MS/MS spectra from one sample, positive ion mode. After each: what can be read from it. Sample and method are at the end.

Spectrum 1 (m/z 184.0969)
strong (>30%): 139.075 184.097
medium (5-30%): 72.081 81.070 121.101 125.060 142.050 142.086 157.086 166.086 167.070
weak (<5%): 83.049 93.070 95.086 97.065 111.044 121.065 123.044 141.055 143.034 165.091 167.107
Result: Composition C9H14NO3+; not identified further. Retention 7.2 min.
Annotated peaks: 184.097: C9H14NO3+ precursor; 167.070: C9H11O3+ loss of NH3; 166.086: C9H12NO2+ loss of H2O; 157.086: C8H13O3+ loss of HCN; 142.086: C7H12NO2+ loss of C2H2O; 142.050: C6H8NO3+ loss of C3H6; 141.055: C7H9O3+ loss of C2H5N; 139.075: C8H11O2+ loss of CH3NO; 125.060: C7H9O2+ loss of C2H5NO; 123.044: C7H7O2+ loss of C2H7NO; 121.065: C8H9O+ loss of CH5NO2; 111.044: C6H7O2+ loss of C3H7NO; 97.065: C6H9O+ loss of C3H5NO2; 95.086: C7H11+ loss of C2H3NO3; 93.070: C7H9+ loss of C2H5NO3; 83.049: C5H7O+ loss of C4H7NO2; 81.070: C6H9+ loss of C3H5NO3; 72.081: C4H10N+ loss of C5H4O3

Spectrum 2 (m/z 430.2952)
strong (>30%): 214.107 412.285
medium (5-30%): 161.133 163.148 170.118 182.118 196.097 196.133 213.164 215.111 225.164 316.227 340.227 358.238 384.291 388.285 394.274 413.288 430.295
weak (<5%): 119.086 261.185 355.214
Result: Level 2: C26H39NO4 | [M+H]+ | CCC(C)c1c(O)c(C(=O)C2C3C(C)CC(C)CC3C=CC2C2(C)OC2C)c(O)n1C. Retention 7.2 min.
Annotated peaks: 430.295: C26H40NO4+ precursor; 412.285: C26H38NO3+ loss of H2O; 394.274: C26H36NO2+ loss of 2 H2O; 388.285: C24H38NO3+ loss of C2H2O; 384.291: C25H38NO2+ loss of CH2O2; 358.238: C22H32NO3+ (*C1C=CC2CC(C)CC(C)C2C1C(=O)c1c(O)c(C(C)CC)n(C)c1O); 340.227: C22H30NO2+ loss of C4H10O2; 316.227: C20H30NO2+ loss of C6H10O2; 261.185: C17H25O2+ (*C(=O)C1C2C(C)CC(C)CC2C=CC1C1(C)OC1C); 225.164: C17H21+; 214.107: C10H16NO4+; 213.164: C16H21+; 196.133: C11H18NO2+; 196.097: C10H14NO3+ (*C(=O)c1c(O)c(C(C)CC)n(C)c1O); 182.118: C10H16NO2+; 170.118: C9H16NO2+ (*c1c(O)c(C(C)CC)n(C)c1O); 163.148: C12H19+; 161.133: C12H17+; 119.086: C9H11+

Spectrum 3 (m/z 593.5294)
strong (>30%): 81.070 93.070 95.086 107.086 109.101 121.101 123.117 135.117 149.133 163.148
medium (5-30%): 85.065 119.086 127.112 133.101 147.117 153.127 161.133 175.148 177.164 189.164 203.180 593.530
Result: Tentative composition C41H69O2+. Retention 7.2 min.
Annotated peaks: 593.530: C41H69O2+ precursor; 203.180: C15H23+; 189.164: C14H21+; 177.164: C13H21+; 175.148: C13H19+; 163.148: C12H19+; 161.133: C12H17+; 153.127: C10H17O+; 149.133: C11H17+; 127.112: C8H15O+; 119.086: C9H11+; 109.101: C8H13+; 107.086: C8H11+; 95.086: C7H11+; 93.070: C7H9+; 85.065: C5H9O+; 81.070: C6H9+

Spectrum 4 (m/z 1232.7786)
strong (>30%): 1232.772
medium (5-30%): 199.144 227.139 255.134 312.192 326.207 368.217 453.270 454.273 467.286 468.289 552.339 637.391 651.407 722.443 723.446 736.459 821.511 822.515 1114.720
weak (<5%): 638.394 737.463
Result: No confident match or formula. Retention 7.3 min.

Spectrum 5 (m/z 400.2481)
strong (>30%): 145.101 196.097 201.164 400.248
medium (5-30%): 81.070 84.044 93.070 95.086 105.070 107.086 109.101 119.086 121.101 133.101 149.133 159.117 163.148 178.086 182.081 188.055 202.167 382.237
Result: Tentative: Altersetin (C24H33NO4, [M+H]+), CC=CC=CC1C=CC2CC(C)CCC2C1(C)C(O)=C1C(=O)C(C(C)O)N=C1O, or a close isomer. The isomer CC=CC=CC1C=CC2CC(C)CCC2C1(C)C(=O)c1c(O)[nH]c(C(C)O)c1O fits about as well. Class: Pyrrolines. Retention 7.3 min.
Annotated peaks: 400.248: C24H34NO4+ precursor; 382.237: C24H32NO3+ loss of H2O; 201.164: C15H21+ loss of C9H13NO4; 196.097: C10H14NO3+; 182.081: C9H12NO3+; 178.086: C10H12NO2+; 163.148: C12H19+; 159.117: C12H15+; 145.101: C11H13+; 119.086: C9H11+; 109.101: C8H13+; 107.086: C8H11+; 105.070: C8H9+; 95.086: C7H11+; 93.070: C7H9+; 84.044: C4H6NO+; 81.070: C6H9+

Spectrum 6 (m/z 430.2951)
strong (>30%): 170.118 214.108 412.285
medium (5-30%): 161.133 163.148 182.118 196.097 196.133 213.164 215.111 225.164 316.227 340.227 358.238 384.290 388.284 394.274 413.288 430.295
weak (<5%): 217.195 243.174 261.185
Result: [M+H]+ of C26H39NO4; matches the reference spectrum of CCC(C)c1c(O)c(C(=O)C2C3C(C)CC(C)CC3C=CC2C2(C)OC2C)c(O)n1C. Retention 7.3 min.
Annotated peaks: 430.295: C26H40NO4+ precursor; 412.285: C26H38NO3+ loss of H2O; 394.274: C26H36NO2+ loss of 2 H2O; 388.284: C24H38NO3+ loss of C2H2O; 384.290: C25H38NO2+ loss of CH2O2; 358.238: C22H32NO3+ (*C1C=CC2CC(C)CC(C)C2C1C(=O)c1c(O)c(C(C)CC)n(C)c1O); 340.227: C22H30NO2+ loss of C4H10O2; 316.227: C20H30NO2+ loss of C6H10O2; 261.185: C17H25O2+ (*C(=O)C1C2C(C)CC(C)CC2C=CC1C1(C)OC1C); 243.174: C17H23O+ loss of C9H17NO3; 225.164: C17H21+; 217.195: C16H25+; 214.108: C10H16NO4+; 213.164: C16H21+; 196.133: C11H18NO2+; 196.097: C10H14NO3+ (*C(=O)c1c(O)c(C(C)CC)n(C)c1O); 182.118: C10H16NO2+; 170.118: C9H16NO2+ (*c1c(O)c(C(C)CC)n(C)c1O); 163.148: C12H19+; 161.133: C12H17+

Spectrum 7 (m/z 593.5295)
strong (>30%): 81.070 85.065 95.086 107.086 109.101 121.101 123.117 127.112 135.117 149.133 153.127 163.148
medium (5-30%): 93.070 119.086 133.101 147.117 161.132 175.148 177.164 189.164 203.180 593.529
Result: Tentative composition C41H69O2+. Retention 7.4 min.
Annotated peaks: 593.529: C41H69O2+ precursor; 203.180: C15H23+; 189.164: C14H21+; 177.164: C13H21+; 175.148: C13H19+; 163.148: C12H19+; 161.132: C12H17+; 153.127: C10H17O+; 149.133: C11H17+; 127.112: C8H15O+; 119.086: C9H11+; 109.101: C8H13+; 107.086: C8H11+; 95.086: C7H11+; 93.070: C7H9+; 85.065: C5H9O+; 81.070: C6H9+

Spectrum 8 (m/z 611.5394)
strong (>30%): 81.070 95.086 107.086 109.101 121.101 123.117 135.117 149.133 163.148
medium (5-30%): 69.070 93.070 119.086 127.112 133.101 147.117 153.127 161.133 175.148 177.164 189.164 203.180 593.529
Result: Formula only (level 4): C41H70O3, [M+H]+. Retention 7.4 min.
Annotated peaks: 593.529: C41H69O2+ loss of H2O; 203.180: C15H23+; 189.164: C14H21+; 177.164: C13H21+; 175.148: C13H19+; 163.148: C12H19+; 161.133: C12H17+; 153.127: C10H17O+; 149.133: C11H17+; 127.112: C8H15O+; 119.086: C9H11+; 109.101: C8H13+; 107.086: C8H11+; 95.086: C7H11+; 93.070: C7H9+; 81.070: C6H9+; 69.070: C5H9+

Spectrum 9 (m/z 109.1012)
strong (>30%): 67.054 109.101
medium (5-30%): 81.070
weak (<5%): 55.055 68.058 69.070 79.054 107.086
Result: Composition C8H13+; not identified further. May be an in-source fragment. May be an in-source fragment of scan 7. Retention 7.4 min.
Annotated peaks: 109.101: C8H13+ precursor; 81.070: C6H9+ loss of C2H4; 67.054: C5H7+ loss of C3H6; 55.055: C4H7+ loss of C4H6

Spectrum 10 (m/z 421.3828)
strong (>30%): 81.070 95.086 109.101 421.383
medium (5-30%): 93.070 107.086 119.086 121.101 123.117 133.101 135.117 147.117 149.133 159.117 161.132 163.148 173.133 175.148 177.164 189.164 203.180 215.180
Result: Composition C31H49+; not identified further. Retention 7.4 min.
Annotated peaks: 421.383: C31H49+ precursor; 215.180: C16H23+; 203.180: C15H23+; 189.164: C14H21+; 177.164: C13H21+; 175.148: C13H19+; 173.133: C13H17+; 163.148: C12H19+; 161.132: C12H17+; 159.117: C12H15+; 149.133: C11H17+; 119.086: C9H11+; 109.101: C8H13+; 107.086: C8H11+; 95.086: C7H11+; 93.070: C7H9+; 81.070: C6H9+

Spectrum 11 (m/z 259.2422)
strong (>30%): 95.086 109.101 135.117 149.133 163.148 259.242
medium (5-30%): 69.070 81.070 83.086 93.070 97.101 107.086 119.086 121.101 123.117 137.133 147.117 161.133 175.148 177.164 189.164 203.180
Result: Composition C19H31+; not identified further. Retention 7.4 min.
Annotated peaks: 259.242: C19H31+ precursor; 203.180: C15H23+ loss of C4H8; 189.164: C14H21+ loss of C5H10; 177.164: C13H21+ loss of C6H10; 175.148: C13H19+ loss of C6H12; 163.148: C12H19+ loss of C7H12; 161.133: C12H17+ loss of C7H14; 149.133: C11H17+ loss of C8H14; 137.133: C10H17+ loss of C9H14; 119.086: C9H11+ loss of C10H20; 109.101: C8H13+ loss of C11H18; 107.086: C8H11+ loss of C11H20; 97.101: C7H13+ loss of C12H18; 95.086: C7H11+ loss of C12H20; 93.070: C7H9+ loss of C12H22; 83.086: C6H11+ loss of C13H20; 81.070: C6H9+ loss of C13H22; 69.070: C5H9+ loss of C14H22

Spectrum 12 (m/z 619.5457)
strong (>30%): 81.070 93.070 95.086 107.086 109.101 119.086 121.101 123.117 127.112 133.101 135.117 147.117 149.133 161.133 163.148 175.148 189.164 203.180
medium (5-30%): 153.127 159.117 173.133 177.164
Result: Precursor ion composition C43H71O2+; no structure assigned. Retention 7.4 min.
Annotated peaks: 203.180: C15H23+; 189.164: C14H21+; 177.164: C13H21+; 175.148: C13H19+; 173.133: C13H17+; 163.148: C12H19+; 161.133: C12H17+; 159.117: C12H15+; 153.127: C10H17O+; 149.133: C11H17+; 127.112: C8H15O+; 119.086: C9H11+; 109.101: C8H13+; 107.086: C8H11+; 95.086: C7H11+; 93.070: C7H9+; 81.070: C6H9+

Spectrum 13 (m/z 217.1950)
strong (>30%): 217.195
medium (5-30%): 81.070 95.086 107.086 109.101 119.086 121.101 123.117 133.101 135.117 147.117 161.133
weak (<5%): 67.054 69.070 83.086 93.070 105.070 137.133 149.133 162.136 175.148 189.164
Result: Composition C16H25+; not identified further. Retention 7.4 min.
Annotated peaks: 217.195: C16H25+ precursor; 189.164: C14H21+ loss of C2H4; 175.148: C13H19+ loss of C3H6; 161.133: C12H17+ loss of C4H8; 149.133: C11H17+ loss of C5H8; 137.133: C10H17+ loss of C6H8; 119.086: C9H11+ loss of C7H14; 109.101: C8H13+ loss of C8H12; 107.086: C8H11+ loss of C8H14; 105.070: C8H9+ loss of C8H16; 95.086: C7H11+ loss of C9H14; 93.070: C7H9+ loss of C9H16; 83.086: C6H11+ loss of C10H14; 81.070: C6H9+ loss of C10H16; 69.070: C5H9+ loss of C11H16; 67.054: C5H7+ loss of C11H18

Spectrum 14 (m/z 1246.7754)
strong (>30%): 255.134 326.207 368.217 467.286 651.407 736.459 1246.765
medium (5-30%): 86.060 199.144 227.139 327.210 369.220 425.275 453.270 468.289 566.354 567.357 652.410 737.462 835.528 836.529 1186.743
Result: Unknown. Retention 7.5 min.

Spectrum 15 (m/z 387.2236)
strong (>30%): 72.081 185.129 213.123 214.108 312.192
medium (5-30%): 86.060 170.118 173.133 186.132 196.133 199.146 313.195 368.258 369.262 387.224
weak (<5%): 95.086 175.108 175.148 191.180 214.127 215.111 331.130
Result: C17H31N4O6+; most likely C17H30N4O6 as [M+H]+. No structure assigned. Class: Polypeptides. Retention 7.5 min.
Annotated peaks: 387.224: C17H31N4O6+ precursor; 312.192: C15H26N3O4+ loss of C2H5NO2; 214.108: C10H16NO4+ loss of C7H15N3O2; 213.123: C10H17N2O3+ loss of C7H14N2O3; 196.133: C11H18NO2+ loss of C6H13N3O4; 191.180: C14H23+ loss of C3H8N4O6; 185.129: C9H17N2O2+; 175.108: C7H15N2O3+; 173.133: C13H17+; 170.118: C9H16NO2+; 86.060: C4H8NO+; 72.081: C4H10N+
Chance of each structure for C17H30N4O6 [M+H]+: CC(C)C(NC(=O)C1CC(O)CN1)C(=O)NC(C(=O)NCC(=O)O)C(C)C (in silico), p=0.20; not listed, p=0.80

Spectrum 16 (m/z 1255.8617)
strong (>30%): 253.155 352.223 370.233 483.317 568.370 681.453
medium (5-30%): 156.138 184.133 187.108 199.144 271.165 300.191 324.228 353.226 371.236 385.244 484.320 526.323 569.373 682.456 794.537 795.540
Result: No annotation. Retention 7.5 min.

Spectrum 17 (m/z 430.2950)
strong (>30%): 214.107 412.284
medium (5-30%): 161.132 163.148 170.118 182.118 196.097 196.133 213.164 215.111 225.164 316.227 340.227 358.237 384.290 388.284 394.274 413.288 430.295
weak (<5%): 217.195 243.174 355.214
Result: [M+H]+ of C26H39NO4; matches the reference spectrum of CCC(C)c1c(O)c(C(=O)C2C3C(C)CC(C)CC3C=CC2C2(C)OC2C)c(O)n1C. Retention 7.5 min.
Annotated peaks: 430.295: C26H40NO4+ precursor; 412.284: C26H38NO3+ loss of H2O; 394.274: C26H36NO2+ loss of 2 H2O; 388.284: C24H38NO3+ loss of C2H2O; 384.290: C25H38NO2+ loss of CH2O2; 358.237: C22H32NO3+ (*C1C=CC2CC(C)CC(C)C2C1C(=O)c1c(O)c(C(C)CC)n(C)c1O); 340.227: C22H30NO2+ loss of C4H10O2; 316.227: C20H30NO2+ loss of C6H10O2; 243.174: C17H23O+ loss of C9H17NO3; 225.164: C17H21+; 217.195: C16H25+; 214.107: C10H16NO4+; 213.164: C16H21+; 196.133: C11H18NO2+; 196.097: C10H14NO3+ (*C(=O)c1c(O)c(C(C)CC)n(C)c1O); 182.118: C10H16NO2+; 170.118: C9H16NO2+ (*c1c(O)c(C(C)CC)n(C)c1O); 163.148: C12H19+; 161.132: C12H17+

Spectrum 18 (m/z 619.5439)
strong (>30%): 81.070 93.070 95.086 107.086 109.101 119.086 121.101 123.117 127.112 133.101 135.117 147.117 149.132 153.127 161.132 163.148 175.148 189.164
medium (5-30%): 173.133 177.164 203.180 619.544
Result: The ion is best explained as C43H71O2+. Retention 7.6 min.
Annotated peaks: 619.544: C43H71O2+ precursor; 203.180: C15H23+; 189.164: C14H21+; 177.164: C13H21+; 175.148: C13H19+; 173.133: C13H17+; 163.148: C12H19+; 161.132: C12H17+; 153.127: C10H17O+; 149.132: C11H17+; 127.112: C8H15O+; 119.086: C9H11+; 109.101: C8H13+; 107.086: C8H11+; 95.086: C7H11+; 93.070: C7H9+; 81.070: C6H9+

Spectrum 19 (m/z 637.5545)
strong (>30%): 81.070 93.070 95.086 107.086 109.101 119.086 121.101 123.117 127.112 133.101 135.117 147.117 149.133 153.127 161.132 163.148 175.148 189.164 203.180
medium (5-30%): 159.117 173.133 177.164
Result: C43H73O3+ fits the precursor and fragments; [M+H]+ of C43H72O3. Structure not assigned. Retention 7.6 min.
Annotated peaks: 203.180: C15H23+; 189.164: C14H21+; 177.164: C13H21+; 175.148: C13H19+; 173.133: C13H17+; 163.148: C12H19+; 161.132: C12H17+; 159.117: C12H15+; 153.127: C10H17O+; 149.133: C11H17+; 127.112: C8H15O+; 119.086: C9H11+; 109.101: C8H13+; 107.086: C8H11+; 95.086: C7H11+; 93.070: C7H9+; 81.070: C6H9+

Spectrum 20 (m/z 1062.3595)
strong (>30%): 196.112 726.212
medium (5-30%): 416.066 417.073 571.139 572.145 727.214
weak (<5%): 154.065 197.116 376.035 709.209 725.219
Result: No annotation. Retention 7.6 min.

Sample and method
Organism: Alternaria
Acquired on: Q Exactive
Method: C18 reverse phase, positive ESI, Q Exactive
Time: 3 weeks
Extract: ethyl acetate
Material: fungal culture extract
Data set: Chemical and Genetic Fungal Diversity
Keywords: LCMS, ALTERNARIA
